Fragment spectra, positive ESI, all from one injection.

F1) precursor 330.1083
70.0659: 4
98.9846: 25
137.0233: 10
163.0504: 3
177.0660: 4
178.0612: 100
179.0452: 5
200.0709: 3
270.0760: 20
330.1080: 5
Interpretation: C16H16N3O5+; most likely C16H15N3O5 as [M+H]+. No structure assigned. CE 27.5.
Candidates for C16H15N3O5 [M+H]+, with the chance of each: COC(=O)c1ccccc1OC(=O)c1ccc(N=C(N)N)cc1O (in silico) (0.13); other (0.87)
Annotated peaks: 70.0659 C4H8N+; 137.0233 C7H5O3+; 177.0660 C9H9N2O2+; 178.0612 C8H8N3O2+; 179.0452 C8H7N2O3+; 270.0760 C15H12NO4+ loss of CH4N2O; 330.1080 C16H16N3O5+ (precursor)

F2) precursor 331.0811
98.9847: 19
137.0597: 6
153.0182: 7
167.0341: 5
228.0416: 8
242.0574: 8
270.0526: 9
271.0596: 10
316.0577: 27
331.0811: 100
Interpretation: Composition C17H15O7+; not identified further. CE 27.5.
Annotated peaks: 137.0597 C8H9O2+; 153.0182 C7H5O4+; 167.0341 C8H7O4+; 228.0416 C13H8O4+•; 242.0574 C14H10O4+•; 270.0526 C15H10O5+•; 271.0596 C15H11O5+ loss of C2H4O2; 316.0577 C16H12O7+•; 331.0811 C17H15O7+ (precursor)

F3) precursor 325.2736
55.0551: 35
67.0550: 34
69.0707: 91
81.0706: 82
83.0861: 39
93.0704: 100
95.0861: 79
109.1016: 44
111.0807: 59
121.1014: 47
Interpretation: Composition C20H37O3+; not identified further. CE 27.5.
Annotated peaks: 55.0551 C4H7+; 67.0550 C5H7+; 69.0707 C5H9+; 81.0706 C6H9+; 83.0861 C6H11+; 93.0704 C7H9+; 95.0861 C7H11+; 109.1016 C8H13+; 111.0807 C7H11O+; 121.1014 C9H13+

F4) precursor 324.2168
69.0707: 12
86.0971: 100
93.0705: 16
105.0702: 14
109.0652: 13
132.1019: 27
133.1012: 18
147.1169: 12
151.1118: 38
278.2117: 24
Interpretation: Neutral formula C18H29NO4 ([M+H]+); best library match JA-L-Ile, SMILES CCC=CCC1C(=O)CCC1CC(=O)NC(C(=O)O)C(C)CC. Stereochemistry is not determined. CE 27.5.
Annotated peaks: 69.0707 C5H9+; 86.0971 C5H12N+; 93.0705 C7H9+; 105.0702 C8H9+; 109.0652 C7H9O+; 132.1019 C6H14NO2+; 133.1012 C10H13+; 147.1169 C11H15+; 151.1118 C10H15O+; 278.2117 C17H28NO2+ loss of CH2O2

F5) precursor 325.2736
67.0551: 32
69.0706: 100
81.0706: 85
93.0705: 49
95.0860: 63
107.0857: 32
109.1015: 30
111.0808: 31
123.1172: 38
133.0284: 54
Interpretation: Composition C20H37O3+; not identified further. CE 27.5.
Annotated peaks: 67.0551 C5H7+; 69.0706 C5H9+; 81.0706 C6H9+; 93.0705 C7H9+; 95.0860 C7H11+; 107.0857 C8H11+; 109.1015 C8H13+; 111.0808 C7H11O+; 123.1172 C9H15+

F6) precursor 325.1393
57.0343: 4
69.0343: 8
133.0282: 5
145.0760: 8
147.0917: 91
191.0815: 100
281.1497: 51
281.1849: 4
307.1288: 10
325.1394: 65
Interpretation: C15H21N2O6+; most likely C15H20N2O6 as [M+H]+. No structure assigned. CE 27.5.
Candidates for C15H20N2O6 [M+H]+, with the chance of each: Quinoxalinedione + 2Methyl +, Cc1cc2[nH]c(=O)c(=O)n(CC(O)C(O)C(O)CO)c2cc1C (0.20); Cc1cc2nc(C(=O)O)n(CC(O)C(O)C(O)CO)c2cc1C (in silico) (0.16); other (0.64)
Annotated peaks: 57.0343 C3H5O+; 69.0343 C4H5O+; 133.0282 C8H5O2+; 145.0760 C9H9N2+; 147.0917 C9H11N2+; 191.0815 C10H11N2O2+; 281.1497 C14H21N2O4+ loss of CO2; 307.1288 C15H19N2O5+ loss of H2O; 325.1394 C15H21N2O6+ (precursor)

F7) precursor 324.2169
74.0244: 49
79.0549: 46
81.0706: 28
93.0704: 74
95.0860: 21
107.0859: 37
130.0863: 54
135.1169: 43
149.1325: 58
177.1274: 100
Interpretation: C18H30NO4+; most likely C18H29NO4 as [M+H]+. No structure assigned. CE 27.5.
Annotated peaks: 74.0244 C2H4NO2+; 79.0549 C6H7+; 81.0706 C6H9+; 93.0704 C7H9+; 95.0860 C7H11+; 107.0859 C8H11+; 130.0863 C6H12NO2+; 135.1169 C10H15+; 149.1325 C11H17+; 177.1274 C12H17O+

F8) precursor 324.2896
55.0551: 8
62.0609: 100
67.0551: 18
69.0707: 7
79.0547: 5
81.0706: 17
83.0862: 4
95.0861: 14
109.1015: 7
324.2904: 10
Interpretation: [M+H]+ of NAE 18:2, C20H37NO2. CE 27.5.
Annotated peaks: 55.0551 C4H7+; 62.0609 C2H8NO+; 67.0551 C5H7+; 69.0707 C5H9+; 79.0547 C6H7+; 81.0706 C6H9+; 83.0862 C6H11+; 95.0861 C7H11+; 109.1015 C8H13+; 324.2904 C20H38NO2+ (precursor)

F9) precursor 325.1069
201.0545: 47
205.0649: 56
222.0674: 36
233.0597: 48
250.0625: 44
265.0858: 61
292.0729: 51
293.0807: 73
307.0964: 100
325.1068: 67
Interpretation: Composition C19H17O5+; not identified further. CE 27.5.
Annotated peaks: 201.0545 C12H9O3+; 205.0649 C15H9O+; 222.0674 C15H10O2+•; 233.0597 C16H9O2+ loss of C3H8O3; 250.0625 C16H10O3+•; 265.0858 C17H13O3+ loss of C2H4O2; 292.0729 C18H12O4+•; 293.0807 C18H13O4+ loss of CH4O; 307.0964 C19H15O4+ loss of H2O; 325.1068 C19H17O5+ (precursor)

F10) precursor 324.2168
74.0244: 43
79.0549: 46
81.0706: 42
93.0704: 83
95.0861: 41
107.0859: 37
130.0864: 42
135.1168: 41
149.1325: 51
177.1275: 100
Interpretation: C18H30NO4+; most likely C18H29NO4 as [M+H]+. No structure assigned. CE 27.5.
Annotated peaks: 74.0244 C2H4NO2+; 79.0549 C6H7+; 81.0706 C6H9+; 93.0704 C7H9+; 95.0861 C7H11+; 107.0859 C8H11+; 130.0864 C6H12NO2+; 135.1168 C10H15+; 149.1325 C11H17+; 177.1275 C12H17O+

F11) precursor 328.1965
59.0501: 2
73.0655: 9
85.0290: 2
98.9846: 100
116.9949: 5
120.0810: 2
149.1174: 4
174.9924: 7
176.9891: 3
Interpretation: Not annotated. CE 27.5.

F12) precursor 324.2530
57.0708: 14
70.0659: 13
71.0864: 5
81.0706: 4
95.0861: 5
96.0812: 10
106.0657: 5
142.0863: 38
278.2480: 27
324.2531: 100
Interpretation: Composition C19H34NO3+; not identified further. CE 27.5.
Annotated peaks: 57.0708 C4H9+; 70.0659 C4H8N+; 71.0864 C5H11+; 81.0706 C6H9+; 95.0861 C7H11+; 96.0812 C6H10N+; 106.0657 C7H8N+; 142.0863 C7H12NO2+; 278.2480 C18H32NO+ loss of CH2O2; 324.2531 C19H34NO3+ (precursor)

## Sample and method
Study organism: Indigofera bungeana
Mass spectrometer: Q Exactive
Study: Reference metabolome of Indigofera bungeana, several tissues, redundant spectra removed
